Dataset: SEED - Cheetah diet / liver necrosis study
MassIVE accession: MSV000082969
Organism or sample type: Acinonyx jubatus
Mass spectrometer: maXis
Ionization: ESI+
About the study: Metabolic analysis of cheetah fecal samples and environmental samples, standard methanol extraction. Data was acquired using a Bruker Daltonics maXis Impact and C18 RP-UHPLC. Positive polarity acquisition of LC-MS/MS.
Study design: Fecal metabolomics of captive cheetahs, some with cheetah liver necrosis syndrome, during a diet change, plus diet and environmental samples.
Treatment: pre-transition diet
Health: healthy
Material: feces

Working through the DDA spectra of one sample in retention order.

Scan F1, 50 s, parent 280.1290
Large, > 25 %: 200.0709 [C12H10NO2+ (CH8N2O2 lost)] 182.0601 [C12H8NO+ (CH10N2O3 lost)] 175.0864 [C10H11N2O+] 172.0749 [C11H10NO+] 120.0799 [C8H10N+] 91.0540 [C7H7+]. Small, ≤ 25 %: 246.0734 228.0638 221.0927 [C11H13N2O3+ (C2H5NO lost)] 202.0777 201.0737 183.0657 177.1012 [C10H13N2O+] 176.0876 173.0796 166.0870 157.0664 156.0760 154.0648 149.0538 147.0914 [C9H11N2+] 145.0626 144.0808 131.0490 [C9H7O+] 130.0645 [C9H8N+] 129.1026 129.0686 121.0841 110.0713 107.0483 [C7H7O+] 103.0538 [C8H7+] 98.0239 87.0553 [C3H7N2O+] 86.0958 [C5H12N+] 84.0791 70.0294 [C3H4NO+].
Annotation: Formula C13H17N3O4, ion [M+H]+. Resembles asparaginyl-phenylalanine (NC(=O)CC(N)C(=O)NC(Cc1ccccc1)C(=O)O) but not peak for peak; possibly an isomer.

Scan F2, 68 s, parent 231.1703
Large, > 25 %: 86.0972 [C5H12N+] 72.0805 [C4H10N+]. Small, ≤ 25 %: 196.0790 183.0618 181.0357 168.0808 167.0700 163.0291 158.0936 154.0665 145.0816 145.0161 144.0806 143.0711 132.1014 [C6H14NO2+ (C5H9NO lost)] 132.0849 129.0725 127.0065 117.0711 116.0693 84.9595 73.0835 70.0651 [C4H8N+].
Annotation: C11H23N2O3+; most likely C11H22N2O3 as [M+H]+. No structure assigned. Confidence 0.91.
Structure candidates for C11H22N2O3 [M+H]+, most likely first: Valylleucine, CC(C)CC(NC(=O)C(N)C(C)C)C(=O)O (13%); ValylIsoleucine, CCC(C)C(NC(=O)C(N)C(C)C)C(=O)O (4%); none of these (83%)

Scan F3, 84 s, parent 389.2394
Large, > 25 %: 185.1643 [C10H21N2O+] 177.0862 [C6H13N2O4+] 86.0963 [C5H12N+]. Small, ≤ 25 %: 316.1325 290.1710 [C12H24N3O5+ (C5H9NO lost)] 272.1600 [C12H22N3O4+] 213.1605 211.1055 201.1232 [C9H17N2O3+] 190.0892 187.0735 186.1690 173.1293 159.0766 [C6H11N2O3+] 141.0677 131.0809 [C5H11N2O2+] 130.0500 [C5H8NO3+] 119.0461 72.0804 [C4H10N+].
Annotation: C17H33N4O6+; most likely C17H32N4O6 as [M+H]+. No structure assigned. Class: Polypeptides. Confidence 0.99.
